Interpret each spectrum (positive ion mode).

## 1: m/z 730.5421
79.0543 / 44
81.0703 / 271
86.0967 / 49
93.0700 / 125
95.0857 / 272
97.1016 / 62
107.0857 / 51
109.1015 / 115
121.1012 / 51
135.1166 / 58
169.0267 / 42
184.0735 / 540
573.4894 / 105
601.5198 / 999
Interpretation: [M+H]+ of PC 32:2, C40H76NO8P (rule-based lipid annotation). Only the total of carbons and double bonds is known. Elutes at 307 s.
Annotated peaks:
  79.0543 C6H7+
  81.0703 C6H9+
  86.0967 C5H12N+
  93.0700 C7H9+
  95.0857 C7H11+
  97.1016 C7H13+
  107.0857 C8H11+
  109.1015 C8H13+
  135.1166 C10H15+
  169.0267 C4H10O5P+
  184.0735 C5H15NO4P+
  573.4894 C37H65O4+ loss of C3H12NO4P
  601.5198 C39H69O4+ loss of CH8NO4P

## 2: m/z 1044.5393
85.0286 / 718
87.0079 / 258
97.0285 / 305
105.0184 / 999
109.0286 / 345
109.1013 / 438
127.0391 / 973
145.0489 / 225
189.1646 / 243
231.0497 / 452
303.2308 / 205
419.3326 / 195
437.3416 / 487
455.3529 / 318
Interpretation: Likely formula C51H78O21 ([M+NH4]+, ion C51H82NO21+). Estimated probability 0.94. Elutes at 263 s.
Annotated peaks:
  85.0286 C4H5O2+
  87.0079 C3H3O3+
  97.0285 C5H5O2+
  105.0184 C3H5O4+
  109.0286 C6H5O2+
  109.1013 C8H13+
  127.0391 C6H7O3+
  145.0489 C6H9O4+
  189.1646 C14H21+
  231.0497 C9H11O7+
  419.3326 C30H43O+
  437.3416 C30H45O2+
  455.3529 C30H47O3+

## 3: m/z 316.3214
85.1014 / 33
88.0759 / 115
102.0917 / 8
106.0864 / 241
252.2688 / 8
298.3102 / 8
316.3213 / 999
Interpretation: Composition C19H42NO2+; not identified further. Estimated probability 1.00. Elutes at 303 s.
Annotated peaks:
  85.1014 C6H13+
  316.3213 C19H42NO2+ (precursor)

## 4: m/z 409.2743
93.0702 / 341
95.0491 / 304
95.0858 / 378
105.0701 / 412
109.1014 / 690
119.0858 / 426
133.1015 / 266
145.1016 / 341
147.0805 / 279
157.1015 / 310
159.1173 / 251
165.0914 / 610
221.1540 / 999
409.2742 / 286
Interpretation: Composition C27H37O3+; not identified further. Likely class: Prenol lipids. Estimated probability 0.99. Elutes at 325 s.
Annotated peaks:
  93.0702 C7H9+
  95.0491 C6H7O+
  95.0858 C7H11+
  105.0701 C8H9+
  109.1014 C8H13+
  119.0858 C9H11+
  133.1015 C10H13+
  145.1016 C11H13+
  147.0805 C10H11O+
  157.1015 C12H13+
  159.1173 C12H15+
  165.0914 C10H13O2+
  221.1540 C14H21O2+ loss of C13H16O
  409.2742 C27H37O3+ (precursor)

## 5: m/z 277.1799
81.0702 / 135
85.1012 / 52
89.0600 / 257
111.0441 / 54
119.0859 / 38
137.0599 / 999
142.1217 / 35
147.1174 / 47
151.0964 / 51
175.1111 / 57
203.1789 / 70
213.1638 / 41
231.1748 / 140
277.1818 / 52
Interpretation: Composition C17H25O3+; not identified further. Estimated probability 1.00. Elutes at 300 s.
Annotated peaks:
  81.0702 C6H9+ loss of C11H16O3
  85.1012 C6H13+ loss of C11H12O3
  111.0441 C6H7O2+ loss of C11H18O
  137.0599 C8H9O2+ loss of C9H16O
  147.1174 C11H15+ loss of C6H10O3
  175.1111 C12H15O+ loss of C5H10O2
  203.1789 C15H23+ loss of C2H2O3
  213.1638 C16H21+ loss of CH2O2 + H2O
  231.1748 C16H23O+ loss of CH2O2
  277.1818 C17H25O3+ (precursor)

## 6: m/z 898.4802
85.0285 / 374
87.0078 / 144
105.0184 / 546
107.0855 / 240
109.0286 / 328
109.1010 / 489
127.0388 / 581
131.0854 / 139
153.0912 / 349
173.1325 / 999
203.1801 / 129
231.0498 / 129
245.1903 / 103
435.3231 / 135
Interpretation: Likely formula C45H68O17 ([M+NH4]+, ion C45H72NO17+). Estimated probability 0.98. Elutes at 259 s.
Annotated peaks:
  85.0285 C4H5O2+
  87.0078 C3H3O3+
  105.0184 C3H5O4+
  107.0855 C8H11+
  109.0286 C6H5O2+
  109.1010 C8H13+
  127.0388 C6H7O3+
  131.0854 C10H11+
  153.0912 C9H13O2+
  173.1325 C13H17+
  203.1801 C15H23+
  231.0498 C9H11O7+
  245.1903 C17H25O+

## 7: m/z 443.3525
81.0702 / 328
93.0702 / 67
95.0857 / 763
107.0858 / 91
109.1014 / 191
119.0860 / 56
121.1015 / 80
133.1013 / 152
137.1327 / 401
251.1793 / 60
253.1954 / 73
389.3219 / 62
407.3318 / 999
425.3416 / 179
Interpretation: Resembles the [M+H-H2O]+ spectrum of Deoxycholic acid (CC(CCC(=O)O)C1CCC2C3CCC4CC(O)CCC4(C)C3CC(O)C12C, m/z 375.2894); the precursor differs by +C5H8. That gives C29H47O3+. The formula is firmer than the structure. Elutes at 323 s.
Annotated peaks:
  81.0702 C6H9+
  93.0702 C7H9+
  95.0857 C7H11+
  107.0858 C8H11+
  109.1014 C8H13+
  119.0860 C9H11+
  133.1013 C10H13+
  137.1327 C10H17+
  253.1954 C19H25+ loss of C10H22O3
  389.3219 C29H41+ loss of 3 H2O
  407.3318 C29H43O+ loss of 2 H2O
  425.3416 C29H45O2+ loss of H2O

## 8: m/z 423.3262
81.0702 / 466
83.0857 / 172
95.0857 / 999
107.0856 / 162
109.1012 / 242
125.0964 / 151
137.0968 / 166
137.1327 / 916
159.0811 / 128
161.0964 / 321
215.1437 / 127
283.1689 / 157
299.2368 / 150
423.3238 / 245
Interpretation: Composition C29H43O2+; not identified further. Estimated probability 0.93. Elutes at 349 s.
Annotated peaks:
  81.0702 C6H9+
  83.0857 C6H11+
  95.0857 C7H11+
  107.0856 C8H11+
  109.1012 C8H13+
  125.0964 C8H13O+
  137.0968 C9H13O+
  137.1327 C10H17+
  159.0811 C11H11O+
  161.0964 C11H13O+
  215.1437 C15H19O+
  283.1689 C19H23O2+ loss of C10H20
  299.2368 C21H31O+ loss of C8H12O
  423.3238 C29H43O2+ (precursor)

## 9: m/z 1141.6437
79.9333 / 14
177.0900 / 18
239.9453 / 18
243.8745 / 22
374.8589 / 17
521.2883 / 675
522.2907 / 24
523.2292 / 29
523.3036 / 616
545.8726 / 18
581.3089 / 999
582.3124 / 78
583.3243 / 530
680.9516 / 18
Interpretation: No confident match or formula. Elutes at 271 s.

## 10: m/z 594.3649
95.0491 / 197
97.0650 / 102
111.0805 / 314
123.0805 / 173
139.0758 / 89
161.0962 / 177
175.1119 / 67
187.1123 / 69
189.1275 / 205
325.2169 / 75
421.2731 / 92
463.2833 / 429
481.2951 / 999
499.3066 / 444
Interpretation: Likely formula C32H48O9 ([M+NH4]+, ion C32H52NO9+). Likely class: Steroids and steroid derivatives. Estimated probability 0.97. Elutes at 262 s.
Possible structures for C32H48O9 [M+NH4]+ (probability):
  CC(=O)OC(C)(C)C=CC(=O)C(C)(O)C1C(O)CC2(C)C3C(O)C=C4C(CC(O)C(O)C4(C)C)C3(C)C(=O)CC12C (0.41)
  CC(=O)OC1C(O)C(C(C)(O)C(=O)C=CC(C)(C)O)C2(C)CC(=O)C3(C)C4CC(O)C(O)C(C)(C)C4=CCC3C12C (0.04)
  other (0.55)
Annotated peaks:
  95.0491 C6H7O+
  97.0650 C6H9O+
  111.0805 C7H11O+
  123.0805 C8H11O+
  139.0758 C8H11O2+
  161.0962 C11H13O+
  175.1119 C12H15O+
  187.1123 C13H15O+
  189.1275 C13H17O+
  325.2169 C22H29O2+
  463.2833 C30H39O4+ loss of C2H13NO5
  481.2951 C30H41O5+ loss of C2H11NO4
  499.3066 C30H43O6+ loss of C2H9NO3

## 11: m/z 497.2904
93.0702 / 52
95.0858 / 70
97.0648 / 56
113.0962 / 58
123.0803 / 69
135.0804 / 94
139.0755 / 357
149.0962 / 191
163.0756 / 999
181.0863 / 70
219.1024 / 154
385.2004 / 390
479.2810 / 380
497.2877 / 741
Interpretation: Composition C30H41O6+; not identified further. Likely class: Steroids and steroid derivatives. May be an in-source fragment. Estimated probability 1.00. Elutes at 278 s.
Annotated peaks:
  93.0702 C7H9+
  95.0858 C7H11+
  97.0648 C6H9O+
  113.0962 C7H13O+
  123.0803 C8H11O+
  135.0804 C9H11O+
  139.0755 C8H11O2+
  149.0962 C10H13O+
  163.0756 C10H11O2+
  181.0863 C10H13O3+
  219.1024 C13H15O3+
  385.2004 C23H29O5+ loss of C7H12O
  479.2810 C30H39O5+ loss of H2O
  497.2877 C30H41O6+ (precursor)

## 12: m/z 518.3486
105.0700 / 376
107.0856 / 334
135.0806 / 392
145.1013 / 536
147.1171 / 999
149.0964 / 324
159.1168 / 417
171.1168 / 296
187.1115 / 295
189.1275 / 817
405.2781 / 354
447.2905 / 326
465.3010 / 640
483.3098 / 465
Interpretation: Composition C30H48NO6+; not identified further. Estimated probability 0.99. Elutes at 256 s.
Annotated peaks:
  105.0700 C8H9+
  107.0856 C8H11+
  135.0806 C9H11O+
  145.1013 C11H13+
  147.1171 C11H15+
  149.0964 C10H13O+
  159.1168 C12H15+
  171.1168 C13H15+
  187.1115 C13H15O+
  189.1275 C13H17O+
  405.2781 C28H37O2+ loss of C2H11NO4
  447.2905 C30H39O3+ loss of H9NO3
  465.3010 C30H41O4+ loss of 2 H2O + NH3
  483.3098 C30H43O5+ loss of H2O + NH3

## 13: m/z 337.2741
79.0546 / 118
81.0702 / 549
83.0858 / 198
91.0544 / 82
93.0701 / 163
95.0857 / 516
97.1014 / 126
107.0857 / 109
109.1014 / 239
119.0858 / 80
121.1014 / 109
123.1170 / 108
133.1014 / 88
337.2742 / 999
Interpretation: Composition C21H37O3+; not identified further. Estimated probability 1.00. Elutes at 308 s.
Annotated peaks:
  79.0546 C6H7+
  81.0702 C6H9+
  83.0858 C6H11+
  91.0544 C7H7+
  93.0701 C7H9+
  95.0857 C7H11+
  97.1014 C7H13+
  107.0857 C8H11+
  109.1014 C8H13+
  119.0858 C9H11+
  123.1170 C9H15+
  133.1014 C10H13+
  337.2742 C21H37O3+ (precursor)

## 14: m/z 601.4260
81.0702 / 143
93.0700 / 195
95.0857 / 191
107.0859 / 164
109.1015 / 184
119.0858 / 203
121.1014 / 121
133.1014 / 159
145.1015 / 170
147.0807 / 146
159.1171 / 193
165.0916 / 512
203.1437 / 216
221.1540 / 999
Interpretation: Composition C40H57O4+; not identified further. Likely class: Prenol lipids. Estimated probability 1.00. Elutes at 345 s.
Annotated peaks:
  81.0702 C6H9+
  93.0700 C7H9+
  95.0857 C7H11+
  107.0859 C8H11+
  109.1015 C8H13+
  119.0858 C9H11+
  133.1014 C10H13+
  145.1015 C11H13+
  147.0807 C10H11O+
  159.1171 C12H15+
  165.0916 C10H13O2+
  203.1437 C14H19O+
  221.1540 C14H21O2+

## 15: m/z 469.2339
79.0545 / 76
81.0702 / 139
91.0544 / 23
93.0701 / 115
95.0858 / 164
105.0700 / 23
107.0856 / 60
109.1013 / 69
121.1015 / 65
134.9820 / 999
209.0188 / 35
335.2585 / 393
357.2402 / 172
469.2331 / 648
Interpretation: Likely formula C22H39O7P ([M+Na]+, ion C22H39NaO7P+). Estimated probability 0.98. Elutes at 300 s.
Annotated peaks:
  79.0545 C6H7+
  81.0702 C6H9+
  93.0701 C7H9+
  95.0858 C7H11+
  107.0856 C8H11+
  109.1013 C8H13+
  134.9820 CH5NaO4P+
  335.2585 C21H35O3+ loss of CH4NaO4P
  469.2331 C22H39NaO7P+ (precursor)

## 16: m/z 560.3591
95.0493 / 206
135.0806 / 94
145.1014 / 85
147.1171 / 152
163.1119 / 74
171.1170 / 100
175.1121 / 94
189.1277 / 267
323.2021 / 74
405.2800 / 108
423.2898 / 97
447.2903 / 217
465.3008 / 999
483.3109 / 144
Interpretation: Likely formula C32H46O7 ([M+NH4]+, ion C32H50NO7+). Likely class: Steroids and steroid derivatives. Estimated probability 0.99. Elutes at 310 s.
Possible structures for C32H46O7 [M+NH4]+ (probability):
  CC(=O)OC(C)(C)C=CC(=O)C(C)(O)C1C(O)CC2(C)C3CC=C4C(C=C(O)CC4(C)C)C3(C)C(=O)CC12C (0.09)
  16-deoxycucurbitacin B, CC(=O)OC(C)(C)C=CC(=O)C(C)(O)C1CCC2(C)C3CC=C4C(CC(O)C(=O)C4(C)C)C3(C)C(=O)CC12C (0.04)
  CC(=O)OC(C)(C)C=CC(=O)C(C)C1C(O)CC2(C)C3CC=C4C(CC(O)C(=O)C4(C)C)C3(C)C(=O)CC12C (in silico) (0.03)
  other (0.84)
Annotated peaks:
  95.0493 C6H7O+
  135.0806 C9H11O+
  145.1014 C11H13+
  147.1171 C11H15+
  163.1119 C11H15O+
  171.1170 C13H15+
  175.1121 C12H15O+
  189.1277 C13H17O+
  323.2021 C22H27O2+
  423.2898 C28H39O3+ loss of C4H11NO4
  447.2903 C30H39O3+ loss of C2H11NO4
  465.3008 C30H41O4+ loss of C2H9NO3
  483.3109 C30H43O5+ loss of C2H7NO2

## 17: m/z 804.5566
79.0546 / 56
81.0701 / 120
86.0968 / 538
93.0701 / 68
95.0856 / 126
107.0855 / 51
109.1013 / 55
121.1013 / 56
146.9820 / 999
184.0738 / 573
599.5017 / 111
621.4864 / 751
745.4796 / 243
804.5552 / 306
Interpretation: Level 3: C44H80NO8P | [M+Na]+ | PC 36:4 or isomer. Compound class: phosphatidylcholine. Elutes at 318 s.
Annotated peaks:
  79.0546 C6H7+
  81.0701 C6H9+
  86.0968 C5H12N+
  93.0701 C7H9+
  95.0856 C7H11+
  107.0855 C8H11+
  109.1013 C8H13+
  146.9820 C2H5NaO4P+
  745.4796 C41H71NaO8P+ loss of C3H9N
  804.5552 C44H80NNaO8P+ (precursor)

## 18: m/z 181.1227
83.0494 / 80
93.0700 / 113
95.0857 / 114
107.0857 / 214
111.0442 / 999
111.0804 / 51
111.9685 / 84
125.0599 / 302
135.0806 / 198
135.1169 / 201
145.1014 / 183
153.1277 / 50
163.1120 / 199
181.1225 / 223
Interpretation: Composition C11H17O2+; not identified further. Estimated probability 1.00. Elutes at 294 s.
Annotated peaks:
  83.0494 C5H7O+ loss of C6H10O
  93.0700 C7H9+ loss of C4H8O2
  95.0857 C7H11+ loss of C4H6O2
  107.0857 C8H11+ loss of C3H6O2
  111.0442 C6H7O2+ loss of C5H10
  111.0804 C7H11O+ loss of C4H6O
  125.0599 C7H9O2+ loss of C4H8
  135.0806 C9H11O+ loss of C2H6O
  135.1169 C10H15+ loss of CH2O2
  145.1014 C11H13+ loss of 2 H2O
  153.1277 C10H17O+ loss of CO
  163.1120 C11H15O+ loss of H2O
  181.1225 C11H17O2+ (precursor)

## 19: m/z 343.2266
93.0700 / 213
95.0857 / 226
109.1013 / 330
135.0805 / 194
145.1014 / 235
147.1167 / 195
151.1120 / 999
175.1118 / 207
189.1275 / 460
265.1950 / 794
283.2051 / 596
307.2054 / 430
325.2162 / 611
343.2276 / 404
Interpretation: Composition C22H31O3+; not identified further. Estimated probability 1.00. Elutes at 265 s.
Annotated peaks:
  93.0700 C7H9+
  95.0857 C7H11+
  109.1013 C8H13+
  135.0805 C9H11O+
  145.1014 C11H13+ loss of C11H18O3
  147.1167 C11H15+ loss of C11H16O3
  151.1120 C10H15O+ loss of C12H16O2
  175.1118 C12H15O+ loss of C10H16O2
  189.1275 C13H17O+ loss of C9H14O2
  265.1950 C20H25+ loss of C2H6O3
  283.2051 C20H27O+ loss of C2H4O2
  307.2054 C22H27O+ loss of 2 H2O
  325.2162 C22H29O2+ loss of H2O
  343.2276 C22H31O3+ (precursor)

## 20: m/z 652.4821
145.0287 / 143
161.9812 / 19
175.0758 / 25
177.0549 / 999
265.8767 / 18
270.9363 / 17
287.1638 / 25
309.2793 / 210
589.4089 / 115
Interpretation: Likely formula C37H62O8 ([M+NH4]+, ion C37H66NO8+). Estimated probability 0.95. Elutes at 350 s.
Possible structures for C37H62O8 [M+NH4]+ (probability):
  COc1cc(C=CC(=O)OCCCCCCCCCCCCCCCCCCCCCCCC(=O)OCC(O)CO)ccc1O (0.48)
  other (0.52)
Annotated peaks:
  145.0287 C9H5O2+
  177.0549 C10H9O3+
  309.2793 C20H37O2+
  589.4089 C35H57O7+ loss of C2H9NO

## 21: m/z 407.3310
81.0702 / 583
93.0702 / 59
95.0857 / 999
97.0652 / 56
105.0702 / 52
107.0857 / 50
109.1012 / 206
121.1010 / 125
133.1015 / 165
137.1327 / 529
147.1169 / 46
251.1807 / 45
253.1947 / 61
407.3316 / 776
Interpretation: Composition C29H43O+; not identified further. This ion alone may not settle the call. Estimated probability 0.93. Elutes at 348 s.
Annotated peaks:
  81.0702 C6H9+
  93.0702 C7H9+
  95.0857 C7H11+
  97.0652 C6H9O+
  105.0702 C8H9+
  107.0857 C8H11+
  109.1012 C8H13+
  133.1015 C10H13+
  137.1327 C10H17+
  147.1169 C11H15+
  251.1807 C19H23+ loss of C10H20O
  253.1947 C19H25+ loss of C10H18O
  407.3316 C29H43O+ (precursor)

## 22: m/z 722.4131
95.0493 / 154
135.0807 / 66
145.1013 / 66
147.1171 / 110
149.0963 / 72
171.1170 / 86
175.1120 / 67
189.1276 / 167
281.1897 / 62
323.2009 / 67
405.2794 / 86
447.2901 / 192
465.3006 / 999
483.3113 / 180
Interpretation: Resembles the [M+NH4]+ spectrum of Cucurbitacin B 2-O-beta-D-glucoside (CC(=O)OC(C)(C)C=CC(=O)C(C)(O)C1C(O)CC2(C)C3CC=C4C(CC(OC5OC(CO)C(O)C(O)C5O)C(=O)C4(C)C)C3(C)C(=O)CC12C, m/z 738.4059); the precursor differs by -O. So [M+NH4]+ of C38H56O12. The formula is firmer than the structure. Elutes at 276 s.
Annotated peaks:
  95.0493 C6H7O+
  135.0807 C9H11O+
  145.1013 C11H13+
  147.1171 C11H15+
  149.0963 C10H13O+
  171.1170 C13H15+
  175.1120 C12H15O+
  189.1276 C13H17O+
  405.2794 C28H37O2+
  465.3006 C30H41O4+
  483.3113 C30H43O5+

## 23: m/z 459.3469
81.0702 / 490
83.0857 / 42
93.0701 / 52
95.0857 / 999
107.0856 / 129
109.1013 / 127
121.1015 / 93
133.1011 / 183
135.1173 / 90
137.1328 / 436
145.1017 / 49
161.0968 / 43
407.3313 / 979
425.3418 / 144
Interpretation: Composition C29H47O4+; not identified further. Likely class: Steroids and steroid derivatives. Estimated probability 0.99. Elutes at 328 s.
Annotated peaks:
  81.0702 C6H9+
  83.0857 C6H11+
  93.0701 C7H9+
  95.0857 C7H11+
  107.0856 C8H11+
  109.1013 C8H13+
  133.1011 C10H13+
  135.1173 C10H15+
  137.1328 C10H17+
  145.1017 C11H13+
  161.0968 C11H13O+

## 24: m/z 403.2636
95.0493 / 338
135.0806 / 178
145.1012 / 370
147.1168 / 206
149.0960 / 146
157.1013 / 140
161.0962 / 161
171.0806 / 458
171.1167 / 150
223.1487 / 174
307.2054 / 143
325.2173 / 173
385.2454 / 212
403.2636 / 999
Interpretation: Composition C28H35O2+; not identified further. This ion alone may not settle the call. Estimated probability 0.94. Elutes at 265 s.
Annotated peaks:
  95.0493 C6H7O+
  135.0806 C9H11O+
  145.1012 C11H13+
  147.1168 C11H15+
  149.0960 C10H13O+
  157.1013 C12H13+
  161.0962 C11H13O+
  171.0806 C12H11O+
  171.1167 C13H15+
  223.1487 C17H19+ loss of C11H16O2
  307.2054 C22H27O+ loss of C6H8O
  325.2173 C22H29O2+ loss of C6H6
  403.2636 C28H35O2+ (precursor)

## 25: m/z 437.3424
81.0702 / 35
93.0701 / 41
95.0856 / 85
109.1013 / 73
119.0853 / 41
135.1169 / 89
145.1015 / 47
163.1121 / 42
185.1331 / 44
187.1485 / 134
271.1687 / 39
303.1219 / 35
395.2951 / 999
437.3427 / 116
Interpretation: Composition C30H45O2+; not identified further. Estimated probability 0.98. Elutes at 304 s.
Annotated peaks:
  93.0701 C7H9+
  95.0856 C7H11+
  109.1013 C8H13+
  119.0853 C9H11+
  135.1169 C10H15+
  145.1015 C11H13+
  163.1121 C11H15O+
  185.1331 C14H17+
  187.1485 C14H19+
  395.2951 C27H39O2+ loss of C3H6
  437.3427 C30H45O2+ (precursor)

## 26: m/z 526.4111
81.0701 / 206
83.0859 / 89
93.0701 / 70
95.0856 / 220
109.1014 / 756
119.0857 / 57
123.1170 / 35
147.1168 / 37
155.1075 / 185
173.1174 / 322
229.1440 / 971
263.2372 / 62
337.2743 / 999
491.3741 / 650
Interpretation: Composition C30H56NO6+; not identified further. Likely class: Glycerolipids. Estimated probability 1.00. Elutes at 347 s.
Annotated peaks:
  81.0701 C6H9+
  83.0859 C6H11+
  93.0701 C7H9+
  95.0856 C7H11+
  109.1014 C8H13+
  119.0857 C9H11+
  155.1075 C9H15O2+
  173.1174 C9H17O3+
  229.1440 C12H21O4+
  263.2372 C18H31O+
  337.2743 C21H37O3+ loss of C9H19NO3
  491.3741 C30H51O5+ loss of H2O + NH3

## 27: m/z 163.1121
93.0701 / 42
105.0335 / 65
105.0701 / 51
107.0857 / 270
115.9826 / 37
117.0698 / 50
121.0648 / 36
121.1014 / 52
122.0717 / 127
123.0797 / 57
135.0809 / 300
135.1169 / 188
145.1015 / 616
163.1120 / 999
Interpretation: Composition C11H15O+; not identified further. Estimated probability 1.00. Elutes at 295 s.
Annotated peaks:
  93.0701 C7H9+ loss of C4H6O
  105.0335 C7H5O+ loss of C4H10
  105.0701 C8H9+ loss of C3H6O
  107.0857 C8H11+ loss of C3H4O
  117.0698 C9H9+ loss of C2H6O
  121.0648 C8H9O+ loss of C3H6
  123.0797 C8H11O+ loss of C3H4
  135.0809 C9H11O+ loss of C2H4
  135.1169 C10H15+ loss of CO
  145.1015 C11H13+ loss of H2O
  163.1120 C11H15O+ (precursor)

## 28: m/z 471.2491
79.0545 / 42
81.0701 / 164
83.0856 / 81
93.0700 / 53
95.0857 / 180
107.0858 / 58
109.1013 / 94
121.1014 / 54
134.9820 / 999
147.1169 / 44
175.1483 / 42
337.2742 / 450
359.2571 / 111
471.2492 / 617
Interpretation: Likely formula C22H41O7P ([M+Na]+, ion C22H41NaO7P+). Likely class: Glycerophospholipids. Estimated probability 0.94. Elutes at 310 s.
Possible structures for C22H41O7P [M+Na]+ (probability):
  CCCCCC=CCC=CCCCCCCCC(=O)OCC(O)COP(=O)(O)OC (0.43)
  CCCCCC=CCC=CCCCCCCCC(=O)OC(CO)COP(=O)(O)OC (in silico) (0.06)
  other (0.51)
Annotated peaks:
  79.0545 C6H7+
  81.0701 C6H9+
  83.0856 C6H11+
  93.0700 C7H9+
  95.0857 C7H11+
  107.0858 C8H11+
  109.1013 C8H13+
  134.9820 CH5NaO4P+
  147.1169 C11H15+
  175.1483 C13H19+
  337.2742 C21H37O3+ loss of CH4NaO4P
  359.2571 C21H36NaO3+ loss of CH5O4P
  471.2492 C22H41NaO7P+ (precursor)

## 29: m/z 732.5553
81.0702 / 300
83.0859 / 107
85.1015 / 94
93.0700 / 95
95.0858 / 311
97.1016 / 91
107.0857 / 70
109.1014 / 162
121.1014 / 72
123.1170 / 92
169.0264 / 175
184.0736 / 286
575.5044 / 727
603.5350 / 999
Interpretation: Composition C40H79NO8P+; not identified further. Likely class: Glycerophospholipids. Estimated probability 0.98. Elutes at 339 s.
Annotated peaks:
  81.0702 C6H9+
  83.0859 C6H11+
  85.1015 C6H13+
  93.0700 C7H9+
  95.0858 C7H11+
  97.1016 C7H13+
  107.0857 C8H11+
  109.1014 C8H13+
  123.1170 C9H15+
  169.0264 C4H10O5P+
  184.0736 C5H15NO4P+
  575.5044 C37H67O4+ loss of C3H12NO4P
  603.5350 C39H71O4+ loss of CH8NO4P

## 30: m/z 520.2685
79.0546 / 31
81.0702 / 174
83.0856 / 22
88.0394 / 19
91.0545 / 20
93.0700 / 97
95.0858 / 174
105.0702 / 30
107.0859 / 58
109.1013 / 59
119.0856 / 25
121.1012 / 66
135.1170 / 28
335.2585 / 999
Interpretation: Composition C24H43NO9P+; not identified further. Likely class: Glycerophospholipids. Estimated probability 0.99. Elutes at 282 s.
Annotated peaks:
  81.0702 C6H9+
  93.0700 C7H9+
  95.0858 C7H11+
  107.0859 C8H11+
  109.1013 C8H13+
  335.2585 C21H35O3+ loss of C3H8NO6P

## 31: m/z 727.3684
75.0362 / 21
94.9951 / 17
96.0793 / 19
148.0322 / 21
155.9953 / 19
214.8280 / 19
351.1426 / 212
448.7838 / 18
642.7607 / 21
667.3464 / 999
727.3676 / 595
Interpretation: Composition C38H56NaO12+; not identified further. Estimated probability 0.96. Elutes at 276 s.
Possible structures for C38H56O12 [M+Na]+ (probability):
  CC(=O)OC1CC23CC24CCC(OC2OC(CO)C(O)C(O)C2O)C(C)(C)C4CC=C3C2(C)CC3(O)OC(C(=O)C4OC4(C)C)C(C)C3C12C (0.17)
  CC(=O)OC1CC23CC24CCC(OC2OC(C(O)CO)C(O)C2O)C(C)(C)C4CC=C3C2(C)C1(C)CC1C(C)C(C(=O)C3OC3(C)C)OC12O (0.03)
  other (0.80)
Annotated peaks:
  351.1426 C16H24NaO7+
  667.3464 C36H52NaO10+ loss of C2H4O2
  727.3676 C38H56NaO12+ (precursor)

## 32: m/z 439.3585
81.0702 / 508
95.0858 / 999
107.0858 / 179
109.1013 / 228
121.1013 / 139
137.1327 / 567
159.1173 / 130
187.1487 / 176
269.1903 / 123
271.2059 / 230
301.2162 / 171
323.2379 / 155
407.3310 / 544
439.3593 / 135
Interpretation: Composition C30H47O2+; not identified further. Estimated probability 0.98. Elutes at 343 s.
Annotated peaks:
  81.0702 C6H9+
  95.0858 C7H11+
  107.0858 C8H11+
  109.1013 C8H13+
  137.1327 C10H17+
  159.1173 C12H15+
  187.1487 C14H19+
  269.1903 C19H25O+ loss of C11H22O
  271.2059 C19H27O+ loss of C11H20O
  301.2162 C20H29O2+ loss of C10H18
  323.2379 C23H31O+ loss of C7H16O
  407.3310 C29H43O+ loss of CH4O
  439.3593 C30H47O2+ (precursor)

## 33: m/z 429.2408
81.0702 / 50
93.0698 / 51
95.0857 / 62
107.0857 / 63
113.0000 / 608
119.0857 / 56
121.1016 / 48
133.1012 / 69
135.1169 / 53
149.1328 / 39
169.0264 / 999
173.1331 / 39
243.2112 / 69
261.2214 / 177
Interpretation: Composition C22H38O6P+; not identified further. This ion alone may not settle the call. Estimated probability 0.97. Elutes at 300 s.
Annotated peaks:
  81.0702 C6H9+
  93.0698 C7H9+
  95.0857 C7H11+
  107.0857 C8H11+
  113.0000 CH6O4P+
  119.0857 C9H11+
  133.1012 C10H13+
  135.1169 C10H15+
  169.0264 C4H10O5P+
  243.2112 C18H27+ loss of C4H11O6P
  261.2214 C18H29O+ loss of C4H9O5P

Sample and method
Sample origin: Cucumis melo
MS platform: Q Exactive
Preparation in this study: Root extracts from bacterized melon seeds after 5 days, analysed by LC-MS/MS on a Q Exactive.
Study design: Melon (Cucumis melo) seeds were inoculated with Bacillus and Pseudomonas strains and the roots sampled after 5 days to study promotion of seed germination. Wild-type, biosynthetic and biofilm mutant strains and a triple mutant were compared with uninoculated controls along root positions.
Time: 5 days
Material: seed root
Setting: root position: inicio
Treatment: uninoculated control
Project: Bacterized roots 3
